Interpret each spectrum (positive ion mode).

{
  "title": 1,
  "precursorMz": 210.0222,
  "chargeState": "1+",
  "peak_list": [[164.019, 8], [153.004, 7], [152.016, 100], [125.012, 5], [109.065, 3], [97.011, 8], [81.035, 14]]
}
C9H8NO3S+ fits the precursor and fragments; [M+H]+ of C9H7NO3S. Structure not assigned. Retention 19.9 min.
Peaks: 81.035: C5H5O+; 97.011: C5H5S+; 152.016: C7H6NOS+ loss of C2H2O2

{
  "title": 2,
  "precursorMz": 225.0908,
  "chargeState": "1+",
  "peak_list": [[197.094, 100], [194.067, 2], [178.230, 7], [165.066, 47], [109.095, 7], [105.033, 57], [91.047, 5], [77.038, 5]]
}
The ion is C15H13O2+. Confidence 1.00. Retention 25.7 min.
Possible structures for C15H14O3 [M+H-H2O]+ (probability): methyl 2-hydroxy-2,2-diphenylacetate, COC(=O)C(O)(c1ccccc1)c1ccccc1 (49%); none of these (51%)
Peaks: 77.038: C6H5+; 105.033: C7H5O+; 197.094: C14H13O+ loss of CO

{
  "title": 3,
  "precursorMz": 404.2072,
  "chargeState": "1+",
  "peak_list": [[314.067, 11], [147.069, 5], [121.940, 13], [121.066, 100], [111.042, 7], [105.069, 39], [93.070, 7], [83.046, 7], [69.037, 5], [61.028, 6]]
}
C22H30NO6+; most likely C22H26O6 as [M+NH4]+. No structure assigned. Confidence 0.94. Retention 24.2 min.
Possible structures for C22H26O6 [M+NH4]+ (probability): Cc1ccc(C2OC3COC(c4ccc(C)cc4)OC3C(C(O)CO)O2)cc1 (44%); Cc1ccc(C2OCC(C(O)C(O)C3COC(c4ccc(C)cc4)O3)O2)cc1 (9%); Cc1ccccc1C1OC2COC(c3ccccc3C)OC2C(C(O)CO)O1 (4%); Cc1ccc(C2OCC(C3OC(c4ccc(C)cc4)OC3C(O)CO)O2)cc1 (3%); none of these (40%)
Peaks: 61.028: C2H5O2+; 93.070: C7H9+; 105.069: C8H9+; 111.042: C6H7O2+; 121.066: C8H9O+

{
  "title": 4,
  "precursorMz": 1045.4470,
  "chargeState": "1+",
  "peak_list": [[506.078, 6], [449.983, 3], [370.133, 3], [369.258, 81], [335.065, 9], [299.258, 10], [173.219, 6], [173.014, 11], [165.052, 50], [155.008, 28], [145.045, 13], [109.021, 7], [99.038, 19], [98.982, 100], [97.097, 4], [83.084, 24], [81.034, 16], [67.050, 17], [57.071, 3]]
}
No annotation. Retention 23.3 min.

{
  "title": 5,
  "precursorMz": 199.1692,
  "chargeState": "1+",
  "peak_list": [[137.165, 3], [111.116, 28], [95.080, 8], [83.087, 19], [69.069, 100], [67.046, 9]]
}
The ion is C12H23O2+. Confidence 1.00. Retention 25.2 min.
Possible structures for C12H24O3 [M+H-H2O]+ (probability): CC(C)C(=O)OCC(C)(C)C(O)C(C)C (16%); none of these (84%)
Peaks: 69.069: C5H9+; 83.087: C6H11+; 111.116: C8H15+ loss of C4H8O2

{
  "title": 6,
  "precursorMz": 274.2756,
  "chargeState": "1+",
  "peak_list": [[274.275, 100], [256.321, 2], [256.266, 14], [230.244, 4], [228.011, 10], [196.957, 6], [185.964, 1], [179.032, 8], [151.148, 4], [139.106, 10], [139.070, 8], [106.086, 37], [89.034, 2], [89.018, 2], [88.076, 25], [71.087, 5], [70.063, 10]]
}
C16H36NO2+; most likely C16H35NO2 as [M+H]+. No structure assigned. Confidence 0.95. Retention 24.9 min.
Possible structures (probability): Lauryldiethanolamine, CCCCCCCCCCCCN(CCO)CCO as [M+H]+ (43%); Palmitic acid, CCCCCCCCCCCCCCCC(=O)O as [M+NH4]+ (33%); Methyl pentadecanoate, CCCCCCCCCCCCCCC(=O)OC as [M+NH4]+ (3%); none of these (21%)
Peaks: 71.087: C5H11+; 88.076: C4H10NO+; 106.086: C4H12NO2+; 256.266: C16H34NO+ loss of H2O; 274.275: precursor

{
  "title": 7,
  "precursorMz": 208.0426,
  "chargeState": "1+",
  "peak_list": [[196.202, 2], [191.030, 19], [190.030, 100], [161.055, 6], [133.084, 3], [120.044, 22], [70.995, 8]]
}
C10H10NO2S+; most likely C10H9NO2S as [M+H]+. No structure assigned. Likely class: Azoles. Confidence 1.00. Retention 17.5 min.
Possible structures for C10H9NO2S [M+H]+ (probability): Aeruginol, OCc1csc(-c2ccccc2O)n1 (29%); 4-[4-(hydroxymethyl)-1,3-thiazol-2-yl]phenol, OCc1csc(-c2ccc(O)cc2)n1 (7%); none of these (64%)
Peaks: 70.995: C3H3S+; 120.044: C7H6NO+ loss of C3H4OS; 190.030: C10H8NOS+ loss of H2O

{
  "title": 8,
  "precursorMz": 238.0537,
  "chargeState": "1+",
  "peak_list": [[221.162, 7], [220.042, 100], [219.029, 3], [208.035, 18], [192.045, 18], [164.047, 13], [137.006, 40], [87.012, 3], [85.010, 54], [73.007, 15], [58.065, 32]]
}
Level 4: C11H11NO3S | [M+H]+. Retention 19.7 min.
Peaks: 58.065: C3H8N+; 85.010: C4H5S+; 137.006: C7H5OS+; 192.045: C10H10NOS+ loss of CH2O2; 220.042: C11H10NO2S+ loss of H2O

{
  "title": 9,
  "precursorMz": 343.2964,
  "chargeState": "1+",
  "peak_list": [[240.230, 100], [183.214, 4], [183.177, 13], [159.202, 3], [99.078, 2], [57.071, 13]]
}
The ion is C19H39N2O3+. Likely class: Carboxylic acids and derivatives. Confidence 1.00. Retention 23.7 min.
Peaks: 57.071: C4H9+; 240.230: C15H30NO+

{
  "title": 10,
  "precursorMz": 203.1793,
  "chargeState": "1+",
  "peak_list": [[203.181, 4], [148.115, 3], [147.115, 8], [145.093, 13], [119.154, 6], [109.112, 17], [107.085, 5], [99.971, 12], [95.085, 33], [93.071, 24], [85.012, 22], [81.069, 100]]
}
The ion is C15H23+. Confidence 0.98. Retention 19.5 min.
Peaks: 81.069: C6H9+; 93.071: C7H9+; 95.085: C7H11+; 107.085: C8H11+ loss of C7H12; 203.181: precursor

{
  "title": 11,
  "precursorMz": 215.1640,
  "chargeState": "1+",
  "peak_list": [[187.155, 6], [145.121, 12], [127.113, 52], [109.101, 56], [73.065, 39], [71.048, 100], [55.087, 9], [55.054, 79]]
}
The ion is C12H23O3+. Confidence 0.96. Retention 25.5 min.
Peaks: 55.054: C4H7+; 71.048: C4H7O+; 73.065: C4H9O+; 109.101: C8H13+; 127.113: C8H15O+ loss of C4H8O2; 145.121: C8H17O2+ loss of C4H6O

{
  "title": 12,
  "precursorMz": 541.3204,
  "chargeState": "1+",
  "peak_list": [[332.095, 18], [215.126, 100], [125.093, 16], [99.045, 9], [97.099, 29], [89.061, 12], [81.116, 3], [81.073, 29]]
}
C25H49O12+; most likely C25H48O12 as [M+H]+. No structure assigned. Confidence 0.91. Retention 18.8 min.
Possible structures for C25H48O12 [M+H]+ (probability): O=C(CCCCCCCC(=O)OCCOCCOCCOCCO)OCCOCCOCCOCCO (in silico) (9%); O=C(O)CCCCCCCC(=O)OCCOCCOCCOCCOCCOCCOCCOCCO (in silico) (7%); none of these (84%)
Peaks: 89.061: C4H9O2+; 99.045: C5H7O2+; 215.126: C11H19O4+

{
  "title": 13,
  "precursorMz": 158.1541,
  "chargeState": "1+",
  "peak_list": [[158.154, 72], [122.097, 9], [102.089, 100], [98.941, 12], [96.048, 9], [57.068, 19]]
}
C9H20NO+; most likely C9H19NO as [M+H]+. No structure assigned. Confidence 0.91. Retention 20.9 min.
Possible structures for C9H19NO [M+H]+ (probability): N,N-dibutylformamide, CCCCN(C=O)CCCC (30%); N-tert-butyl-2,2-dimethylpropanamide, CC(C)(C)NC(=O)C(C)(C)C (6%); none of these (64%)
Peaks: 57.068: C4H9+; 102.089: C5H12NO+ loss of C4H8; 158.154: precursor

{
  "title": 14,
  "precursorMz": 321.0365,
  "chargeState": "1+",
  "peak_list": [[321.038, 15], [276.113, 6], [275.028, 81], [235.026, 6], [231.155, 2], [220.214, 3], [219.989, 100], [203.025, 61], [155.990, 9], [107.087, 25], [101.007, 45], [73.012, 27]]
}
C14H13N2O3S2+; most likely C14H12N2O3S2 as [M+H]+. No structure assigned. Confidence 0.97. Retention 22.3 min.
Possible structures for C14H12N2O3S2 [M+H]+ (probability): CC1(C(=O)O)CSC(c2csc(-c3ccccc3O)n2)=N1 (in silico) (15%); none of these (85%)
Peaks: 73.012: C3H5S+; 101.007: C4H5OS+; 219.989: C10H6NOS2+; 235.026: C12H11OS2+ loss of C2H2N2O2; 275.028: C13H11N2OS2+ loss of CH2O2; 321.038: precursor

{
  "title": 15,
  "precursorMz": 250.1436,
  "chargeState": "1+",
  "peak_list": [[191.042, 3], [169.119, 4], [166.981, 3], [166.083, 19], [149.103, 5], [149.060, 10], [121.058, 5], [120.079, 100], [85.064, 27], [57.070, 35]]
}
The ion is C14H20NO3+. Confidence 1.00. Retention 17.4 min.
Peaks: 57.070: C4H9+; 85.064: C5H9O+; 149.060: C9H9O2+

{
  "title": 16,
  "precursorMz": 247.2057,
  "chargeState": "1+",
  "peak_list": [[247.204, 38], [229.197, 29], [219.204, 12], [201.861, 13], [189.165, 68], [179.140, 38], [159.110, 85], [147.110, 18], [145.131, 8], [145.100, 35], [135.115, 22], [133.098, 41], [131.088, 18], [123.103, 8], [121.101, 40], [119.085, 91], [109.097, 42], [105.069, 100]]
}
The ion is C17H27O+. Confidence 0.92. Retention 26.2 min.
Peaks: 105.069: C8H9+; 119.085: C9H11+; 121.101: C9H13+; 135.115: C10H15+; 145.100: C11H13+; 189.165: C14H21+ loss of C3H6O; 229.197: C17H25+ loss of H2O; 247.204: precursor

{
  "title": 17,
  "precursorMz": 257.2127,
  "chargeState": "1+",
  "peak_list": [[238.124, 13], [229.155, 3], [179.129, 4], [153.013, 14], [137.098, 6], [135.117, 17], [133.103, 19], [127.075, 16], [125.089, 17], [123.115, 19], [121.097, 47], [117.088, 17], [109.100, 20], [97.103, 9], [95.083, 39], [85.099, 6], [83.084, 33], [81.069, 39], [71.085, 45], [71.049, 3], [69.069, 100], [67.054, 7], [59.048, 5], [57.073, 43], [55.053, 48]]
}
The ion is C15H29O3+. Confidence 0.97. Retention 26.3 min.
Peaks: 55.053: C4H7+; 59.048: C3H7O+; 67.054: C5H7+; 69.069: C5H9+; 71.085: C5H11+; 81.069: C6H9+; 83.084: C6H11+; 97.103: C7H13+; 109.100: C8H13+; 123.115: C9H15+; 127.075: C7H11O2+; 133.103: C10H13+; 135.117: C10H15+

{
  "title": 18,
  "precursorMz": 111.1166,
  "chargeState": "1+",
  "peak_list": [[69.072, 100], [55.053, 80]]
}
The ion is C8H15+. Confidence 1.00. Retention 24.9 min.
Peaks: 55.053: C4H7+ loss of C4H8; 69.072: C5H9+ loss of C3H6

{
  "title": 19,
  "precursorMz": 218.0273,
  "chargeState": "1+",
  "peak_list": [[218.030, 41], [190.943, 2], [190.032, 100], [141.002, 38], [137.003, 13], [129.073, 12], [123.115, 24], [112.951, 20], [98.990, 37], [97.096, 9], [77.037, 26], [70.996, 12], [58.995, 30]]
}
Ion formula probably C11H8NO2S+. Confidence 0.73. Retention 20.7 min.
Peaks: 58.995: C2H3S+; 70.996: C3H3S+; 77.037: C6H5+; 98.990: C4H3OS+; 137.003: C7H5OS+ loss of C4H3NO; 141.002: C6H5O2S+ loss of C5H3N; 190.032: C10H8NOS+ loss of CO

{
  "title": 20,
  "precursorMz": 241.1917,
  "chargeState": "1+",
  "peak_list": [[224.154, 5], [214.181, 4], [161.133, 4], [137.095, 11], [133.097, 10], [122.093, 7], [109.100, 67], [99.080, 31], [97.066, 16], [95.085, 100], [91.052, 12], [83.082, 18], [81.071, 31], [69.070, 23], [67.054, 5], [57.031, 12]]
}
Ion formula probably C13H25N2O2+. Confidence 0.78. Retention 19.2 min.
Peaks: 67.054: C5H7+; 69.070: C5H9+; 81.071: C6H9+; 91.052: C7H7+; 95.085: C7H11+; 97.066: C6H9O+; 99.080: C6H11O+; 109.100: C8H13+; 133.097: C5H13N2O2+; 137.095: C9H13O+

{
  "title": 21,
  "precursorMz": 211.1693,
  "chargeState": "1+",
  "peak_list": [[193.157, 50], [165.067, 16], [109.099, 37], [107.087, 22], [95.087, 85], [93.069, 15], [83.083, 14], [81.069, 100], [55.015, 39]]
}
Ion formula probably C13H23O2+. Confidence 0.86. Retention 22.1 min.
Peaks: 81.069: C6H9+; 93.069: C7H9+; 95.087: C7H11+; 107.087: C8H11+; 193.157: C13H21O+ loss of H2O

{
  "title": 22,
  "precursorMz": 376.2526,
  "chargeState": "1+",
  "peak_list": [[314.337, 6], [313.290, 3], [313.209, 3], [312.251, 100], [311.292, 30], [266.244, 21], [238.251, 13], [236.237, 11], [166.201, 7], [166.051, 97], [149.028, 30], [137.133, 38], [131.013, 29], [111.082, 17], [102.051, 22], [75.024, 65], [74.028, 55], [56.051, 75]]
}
C19H38NO4S+; most likely C19H37NO4S as [M+H]+. No structure assigned. Confidence 0.92. Retention 26.2 min.
Possible structures for C19H37NO4S [M+H]+ (probability): 4-methylsulfinyl-2-(tetradecanoylamino)butanoic acid, CCCCCCCCCCCCCC(=O)NC(CCS(C)=O)C(=O)O (in silico) (12%); none of these (88%)
Peaks: 56.051: C3H6N+; 111.082: C7H11O+; 137.133: C10H17+; 149.028: C5H9O3S+; 236.237: C16H30N+; 238.251: C16H32N+; 312.251: C18H34NO3+ loss of CH4OS

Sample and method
Organism: Streptomyces sp.
MS platform: 6530A Q-TOF LC/MS
Latitude and longitude as deposited: 18.06 N, 89.48 W
Study: Mexican Actinobacterial Isolates
